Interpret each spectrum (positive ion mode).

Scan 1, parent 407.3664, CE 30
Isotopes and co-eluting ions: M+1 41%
81.070 (19, C6H9+), 95.085 (54, C7H11+), 105.070 (10, C8H9+), 107.085 (23, C8H11+), 109.101 (49, C8H13+), 119.085 (16, C9H11+), 121.101 (27, C9H13+), 123.117 (19, C9H15+), 133.101 (20), 135.117 (16, C10H15+), 137.132 (11, C10H17+), 147.117 (17, C11H15+), 149.132 (11, C11H17+), 161.132 (20, C12H17+), 175.148 (10, C13H19+), 177.163 (13, C13H21+), 189.163 (20, C14H21+), 191.179 (18, C14H23+), 201.164 (10, C15H21+), 203.179 (21, C15H23+), 217.195 (37, C16H25+), 407.367 (100, C30H47+ precursor)
Result: Ion formula C30H47+; adduct and structure open. RT = 12.2 min

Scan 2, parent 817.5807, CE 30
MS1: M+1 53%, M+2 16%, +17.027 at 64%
81.070 (4), 95.085 (4), 105.070 (4, C8H9+), 107.085 (5, C8H11+), 119.085 (4), 133.101 (4), 145.101 (6, C11H13+), 147.116 (4, C11H15+), 159.117 (7, C12H15+), 185.132 (3), 199.148 (5, C15H19+), 213.163 (8, C16H21+), 227.143 (4), 227.179 (4, C17H23+), 245.153 (6, C16H21O2+), 319.242 (4, C24H31+), 337.252 (5, C24H33O+), 355.262 (100, C24H35O2+), 356.266 (10), 373.273 (69, C24H37O3+), 374.276 (6), 391.283 (3)
Result: Ion formula C48H81O10+; adduct and structure open. RT = 12.2 min.
Possible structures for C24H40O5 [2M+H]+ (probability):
  30% Muricholic acid, CC(CCC(=O)O)C1CCC2C3C(O)C(O)C4CC(O)CCC4(C)C3CCC12C
  70% not listed

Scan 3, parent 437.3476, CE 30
57.034 (2, C3H5O+), 59.050 (11, C3H7O+), 60.056 (4), 67.055 (3, C5H7+), 70.066 (22, C4H8N+), 71.050 (3, C4H7O+), 72.081 (2, C4H10N+), 81.070 (5, C6H9+), 87.044 (3, C4H7O2+), 89.060 (3), 95.085 (3, C7H11+), 112.087 (8, C5H10N3+), 115.087 (6, C5H11N2O+), 116.070 (13, C5H10NO2+), 155.144 (3, C10H19O+), 158.092 (21, C6H12N3O2+), 173.071 (2, C10H9N2O+), 175.118 (11, C6H15N4O2+), 303.120 (4), 378.300 (5, C23H40NO3+ (CH5N3 lost)), 420.320 (5, C24H42N3O3+ (NH3 lost)), 437.348 (100, C24H45N4O3+ precursor)
Result: Likely formula C24H44N4O3 ([M+H]+, ion C24H45N4O3+). RT = 12.7 min

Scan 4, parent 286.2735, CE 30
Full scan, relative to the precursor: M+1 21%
55.055 (2, C4H7+), 56.050 (6, C3H6N+), 57.070 (6, C4H9+), 60.045 (10, C2H6NO+), 67.055 (2, C5H7+), 69.070 (4, C5H9+), 70.066 (2, C4H8N+), 71.086 (5, C5H11+), 81.070 (5, C6H9+), 83.086 (4, C6H11+), 85.101 (3, C6H13+), 86.060 (3, C4H8NO+), 95.085 (5, C7H11+), 97.101 (2, C7H13+), 109.101 (2, C8H13+), 224.898 (3), 230.247 (4, C14H32NO+ (C3H4O lost)), 240.268 (7, C16H34N+ (CH2O2 lost)), 250.254 (2, C17H32N+ (2 H2O lost)), 256.263 (23, C16H34NO+ (CH2O lost)), 268.263 (18, C17H34NO+ (H2O lost)), 286.274 (100, C17H36NO2+ precursor)
Result: Ion formula C17H36NO2+; adduct and structure open. RT = 12.7 min

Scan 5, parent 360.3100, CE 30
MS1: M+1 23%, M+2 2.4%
57.070 (4, C4H9+), 70.066 (7, C4H8N+), 71.086 (3), 88.076 (18, C4H10NO+), 89.023 (10, C3H5O3+), 102.091 (10, C5H12NO+), 106.086 (4, C4H12NO2+), 230.248 (3), 256.263 (73, C16H34NO+), 257.266 (4), 274.274 (31, C16H36NO2+ (C4H6O2 lost)), 275.277 (1), 318.264 (41, C17H36NO4+ (C3H6 lost)), 319.267 (3), 360.310 (100, C20H42NO4+ precursor)
Result: Ion formula probably C20H42NO4+. Another ion of the same compound would help confirm this. RT = 12.6 min

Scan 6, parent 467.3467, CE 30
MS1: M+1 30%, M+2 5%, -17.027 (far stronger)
59.050 (6), 76.040 (19, C2H6NO2+), 81.070 (5, C6H9+), 85.065 (5), 107.085 (5), 135.117 (5), 147.116 (5, C11H15+), 149.132 (5, C11H17+), 158.081 (11, C7H12NO3+), 161.132 (7, C12H17+), 175.148 (7, C13H19+), 201.163 (11, C15H21+), 215.179 (9, C16H23+), 321.257 (11, C24H33+), 339.268 (19, C24H35O+), 355.262 (11), 373.273 (5), 414.300 (100, C26H40NO3+ (2 H2O + NH3 lost)), 415.303 (11), 432.310 (52, C26H42NO4+ (H2O + NH3 lost)), 433.313 (7), 450.320 (10, C26H44NO5+ (NH3 lost))
Result: Level 3: C26H43NO5 | [M+NH4]+ | Glycoursodeoxycholic acid or isomer | CC(CCC(=O)NCC(=O)O)C1CCC2C3C(O)CC4CC(O)CCC4(C)C3CCC12C. RT = 12.3 min

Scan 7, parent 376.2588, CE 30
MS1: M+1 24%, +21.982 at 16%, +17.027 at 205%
57.070 (13, C4H9+), 125.071 (1, C6H9N2O+), 126.055 (1, C6H8NO2+), 208.144 (1, C11H18N3O+), 209.128 (7, C11H17N2O2+), 210.112 (1, C11H16NO3+), 218.129 (2, C12H16N3O+), 219.113 (1, C12H15N2O2+), 275.175 (4, C16H23N2O2+), 292.202 (6, C16H26N3O2+ (C5H8O lost)), 293.185 (6, C16H25N2O3+ (C5H9N lost)), 294.189 (1), 302.186 (11, C17H24N3O2+ (C4H10O lost)), 303.190 (1), 358.245 (1), 376.259 (100, C21H34N3O3+ precursor)
Result: Ion formula C21H34N3O3+; adduct and structure open. RT = 12.6 min

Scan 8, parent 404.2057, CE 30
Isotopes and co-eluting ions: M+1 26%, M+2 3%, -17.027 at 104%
69.034 (11, C4H5O+), 83.049 (3), 85.028 (3), 93.070 (8, C7H9+), 105.070 (100, C8H9+), 106.073 (2), 111.044 (3), 119.049 (2), 121.065 (39, C8H9O+), 129.054 (5, C6H9O3+), 147.065 (6, C6H11O4+), 267.122 (7, C14H19O5+), 387.180 (12, C22H27O6+ (NH3 lost))
Result: Likely formula C22H26O6 ([M+NH4]+, ion C22H30NO6+). RT = 12.3 min.
Possible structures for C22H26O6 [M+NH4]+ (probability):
  47% Cc1ccc(C2OC3COC(c4ccc(C)cc4)OC3C(C(O)CO)O2)cc1
  9% Cc1ccc(C2OCC(C(O)C(O)C3COC(c4ccc(C)cc4)O3)O2)cc1
  4% Cc1ccccc1C1OC2COC(c3ccccc3C)OC2C(C(O)CO)O1
  3% Cc1ccc(C2OCC(C3OC(c4ccc(C)cc4)OC3C(O)CO)O2)cc1
  37% not listed

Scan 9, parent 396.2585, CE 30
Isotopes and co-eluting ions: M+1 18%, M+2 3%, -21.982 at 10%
87.044 (4, C4H7O2+), 101.060 (100, C5H9O2+), 159.102 (3), 351.238 (2), 396.259 (3, C18H38NO8+ precursor)
Result: Likely formula C18H34O8 ([M+NH4]+, ion C18H38NO8+). RT = 12.5 min

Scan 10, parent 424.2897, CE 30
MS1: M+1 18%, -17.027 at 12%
59.050 (3), 101.060 (100, C5H9O2+), 102.063 (2), 115.075 (5, C6H11O2+), 159.101 (2), 177.112 (3), 217.144 (3), 424.289 (7, C20H42NO8+ precursor)
Result: C20H42NO8+ fits the precursor and fragments; [M+NH4]+ of C20H38O8. Structure not assigned. RT = 12.3 min

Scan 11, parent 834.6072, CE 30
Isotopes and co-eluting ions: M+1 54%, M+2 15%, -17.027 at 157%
107.085 (2), 145.101 (3), 147.117 (2), 159.117 (4), 199.148 (3), 209.132 (2), 213.163 (5, C16H21+), 227.143 (3), 227.179 (3), 241.195 (2), 245.153 (5, C16H21O2+), 319.242 (4), 337.252 (6, C24H33O+), 355.262 (100, C24H35O2+), 356.266 (9), 373.273 (51, C24H37O3+), 374.276 (5), 391.283 (4, C24H39O4+), 426.320 (28, C24H44NO5+), 427.324 (3), 799.571 (2), 817.581 (6, C48H81O10+ (NH3 lost))
Result: Ion formula C48H84NO10+; adduct and structure open. Another ion of the same compound would help confirm this. RT = 12.2 min

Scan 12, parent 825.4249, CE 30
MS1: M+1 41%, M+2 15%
81.070 (11, C6H9+), 85.028 (42, C4H5O2+), 89.060 (22, C4H9O2+), 95.013 (10, C5H3O2+), 95.085 (34, C7H11+), 107.085 (14, C8H11+), 109.101 (17, C8H13+), 121.101 (14, C9H13+), 133.086 (11), 135.117 (11, C10H15+), 141.018 (100, C6H5O4+), 147.117 (10, C11H15+), 149.132 (13, C11H17+), 159.029 (31, C6H7O5+), 161.132 (12, C12H17+), 175.148 (12, C13H19+), 177.039 (11, C6H9O6+), 189.164 (18, C14H21+), 203.179 (15, C15H23+), 215.179 (11, C16H23+), 437.341 (46, C30H45O2+), 455.352 (74, C30H47O3+)
Result: Likely formula C42H64O16 ([M+H]+, ion C42H65O16+). RT = 12.4 min

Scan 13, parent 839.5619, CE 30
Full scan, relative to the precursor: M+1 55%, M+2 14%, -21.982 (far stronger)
89.060 (3), 431.276 (100, C24H40NaO5+), 432.280 (11), 839.563 (5, C48H80NaO10+ precursor)
Result: Ion formula C48H80NaO10+; adduct and structure open. RT = 12.2 min

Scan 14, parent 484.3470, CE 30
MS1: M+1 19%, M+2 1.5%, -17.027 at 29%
59.050 (8, C3H7O+), 101.060 (100, C5H9O2+), 102.063 (2), 117.091 (4), 159.101 (3), 177.112 (2), 217.143 (3), 467.321 (7, C23H47O9+ (NH3 lost))
Result: Likely formula C23H46O9 ([M+NH4]+, ion C23H50NO9+). RT = 12.5 min.
Possible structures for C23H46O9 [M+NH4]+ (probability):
  10% CC(=O)OC(C)COC(C)COC(C)COC(C)COC(C)COC(C)COC(C)CO (in silico)
  9% CC(=O)OCC(C)OCC(C)OCC(C)OCC(C)OCC(C)OCC(C)OCC(C)O (in silico)
  81% not listed

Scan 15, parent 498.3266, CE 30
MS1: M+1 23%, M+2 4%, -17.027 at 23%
59.050 (8, C3H7O+), 89.060 (3), 101.060 (100, C5H9O2+), 117.091 (4), 131.070 (4), 159.102 (3), 173.081 (4), 177.111 (3), 217.143 (3), 498.326 (4, C23H48NO10+ precursor)
Result: Likely formula C23H44O10 ([M+NH4]+, ion C23H48NO10+). RT = 12.5 min.
Possible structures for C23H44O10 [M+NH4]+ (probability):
  7% C=CC(=O)OCCOCCOCCOCCOCCOCCOCCOCCOCCCC
  3% C=CCOCCOCCOCCOCCOCCOCCOCCOCCOCCOC=C
  90% not listed

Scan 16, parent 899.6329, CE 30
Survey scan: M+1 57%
76.039 (19, C2H6NO2+), 81.070 (4, C6H9+), 107.085 (5, C8H11+), 121.101 (5, C9H13+), 133.101 (4), 135.116 (5, C10H15+), 147.116 (6, C11H15+), 149.132 (6, C11H17+), 158.081 (11, C7H12NO3+), 161.132 (7, C12H17+), 175.148 (8, C13H19+), 189.163 (5, C14H21+), 201.163 (13, C15H21+), 215.179 (9, C16H23+), 238.143 (4, C13H20NO3+), 321.257 (13, C24H33+), 339.268 (19, C24H35O+), 414.299 (100, C26H40NO3+), 415.302 (10), 432.310 (71, C26H42NO4+), 433.313 (5), 450.320 (24, C26H44NO5+)
Result: Ion formula C52H87N2O10+; adduct and structure open. RT = 12.3 min

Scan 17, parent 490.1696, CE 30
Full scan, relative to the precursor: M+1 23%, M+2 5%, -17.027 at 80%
59.050 (4, C3H7O+), 89.060 (2), 149.023 (43, C8H5O3+), 193.049 (25, C10H9O4+), 341.066 (2), 385.091 (5, C20H17O8+), 403.102 (19, C20H19O9+ (C4H9NO lost)), 404.104 (2), 429.117 (32, C22H21O9+ (C2H7NO lost)), 430.120 (3), 473.143 (100, C24H25O10+ (NH3 lost)), 474.147 (10)
Result: Likely formula C24H24O10 ([M+NH4]+, ion C24H28NO10+). RT = 12.7 min.
Possible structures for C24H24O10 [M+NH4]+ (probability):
  22% O=C1OCCOCCOC(=O)c2ccc(cc2)C(=O)OCCOCCOC(=O)c2ccc1cc2
  13% O=C1OCCOCCOC(=O)c2cccc(c2)C(=O)OCCOCCOC(=O)c2cccc1c2
  5% O=C1OCCOCCOC(=O)c2ccccc2C(=O)OCCOCCOC(=O)c2ccccc21
  60% not listed

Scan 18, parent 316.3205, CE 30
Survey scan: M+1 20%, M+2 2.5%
57.070 (13, C4H9+), 70.066 (6), 71.086 (10, C5H11+), 85.101 (6, C6H13+), 88.076 (13), 102.091 (1), 106.086 (26), 316.321 (100, C19H42NO2+ precursor)
Result: Ion formula C19H42NO2+; adduct and structure open. RT = 12.6 min

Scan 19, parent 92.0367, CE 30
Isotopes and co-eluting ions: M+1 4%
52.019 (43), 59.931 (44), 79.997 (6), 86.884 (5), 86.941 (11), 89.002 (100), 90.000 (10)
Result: Unknown. RT = 12.4 min

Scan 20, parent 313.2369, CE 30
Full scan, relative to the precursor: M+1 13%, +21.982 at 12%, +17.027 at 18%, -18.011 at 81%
55.055 (10, C4H7+), 67.055 (22, C5H7+), 69.070 (20, C5H9+), 71.049 (10, C4H7O+), 79.054 (16, C6H7+), 81.070 (29, C6H9+), 83.086 (13, C6H11+), 93.070 (24, C7H9+), 95.085 (100, C7H11+), 107.085 (23, C8H11+), 109.101 (17, C8H13+), 112.075 (10), 113.096 (48, C7H13O+), 119.085 (12, C9H11+), 121.101 (20, C9H13+), 131.085 (10, C10H11+), 135.116 (17, C10H15+), 147.117 (10, C11H15+), 149.132 (14, C11H17+), 173.132 (13), 277.216 (52, C18H29O2+ (2 H2O lost)), 295.227 (14, C18H31O3+ (H2O lost))
Result: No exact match. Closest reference: FA 18:2;O ([M+H]+ 297.2424), shifted by +15.9949 (+O). 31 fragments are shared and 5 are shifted. That gives C18H32O4 ([M+H]+). Suggests an extra oxygen (hydroxylated or oxidized form). The scaffold is a hypothesis. RT = 12.5 min

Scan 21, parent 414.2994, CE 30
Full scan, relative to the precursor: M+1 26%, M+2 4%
76.040 (52, C2H6NO2+), 81.070 (18, C6H9+), 93.070 (12, C7H9+), 95.085 (16, C7H11+), 105.070 (11, C8H9+), 107.085 (18, C8H11+), 109.101 (13, C8H13+), 119.085 (12, C9H11+), 121.101 (16, C9H13+), 133.101 (16), 135.116 (15, C10H15+), 147.117 (16, C11H15+), 149.132 (13, C11H17+), 158.081 (20, C7H12NO3+), 159.117 (12, C12H15+), 161.132 (16, C12H17+), 175.148 (15, C13H19+), 201.163 (26, C15H21+), 215.179 (20, C16H23+), 321.257 (19, C24H33+ (C2H7NO3 lost)), 339.268 (26, C24H35O+ (C2H5NO2 lost)), 414.299 (100, C26H40NO3+ precursor)
Result: Ion formula C26H40NO3+; adduct and structure open. Class: Steroids and steroid derivatives. May be an in-source fragment. RT = 12.3 min

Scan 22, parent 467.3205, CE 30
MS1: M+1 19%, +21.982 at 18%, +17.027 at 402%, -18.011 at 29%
59.050 (8, C3H7O+), 87.044 (3), 101.060 (100, C5H9O2+), 117.091 (3), 159.102 (3)
Result: Likely formula C23H46O9 ([M+H]+, ion C23H47O9+). RT = 12.5 min.
Possible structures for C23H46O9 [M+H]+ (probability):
  10% CC(=O)OC(C)COC(C)COC(C)COC(C)COC(C)COC(C)COC(C)CO (in silico)
  4% CC(=O)OCC(C)OCC(C)OCC(C)OCC(C)OCC(C)OCC(C)OCC(C)O (in silico)
  86% not listed

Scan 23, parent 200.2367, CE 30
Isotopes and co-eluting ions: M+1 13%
57.070 (12, C4H9+), 71.086 (8, C5H11+), 85.101 (3, C6H13+), 115.979 (1), 131.974 (3), 133.990 (1), 148.977 (1), 149.985 (1), 159.969 (1), 177.980 (1), 200.237 (100, C13H30N+ precursor)
Result: Ion formula C13H30N+; adduct and structure open. Class: Organonitrogen compounds. RT = 12.2 min

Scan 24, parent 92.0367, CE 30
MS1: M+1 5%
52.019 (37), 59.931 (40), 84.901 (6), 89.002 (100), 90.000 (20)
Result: Unassigned. RT = 12.6 min

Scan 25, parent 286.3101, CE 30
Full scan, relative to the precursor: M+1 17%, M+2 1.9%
57.070 (5, C4H9+), 58.066 (1), 62.061 (5, C2H8NO+), 71.086 (3, C5H11+), 85.101 (1), 201.054 (2), 212.237 (8, C14H30N+ (C4H10O lost)), 224.899 (1), 230.248 (44, C14H32NO+ (C4H8 lost)), 231.251 (2), 286.310 (100, C18H40NO+ precursor)
Result: Ion formula C18H40NO+; adduct and structure open. RT = 12.5 min

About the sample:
Mass spectrometer: Thermo Scientific Q Exactive Plus
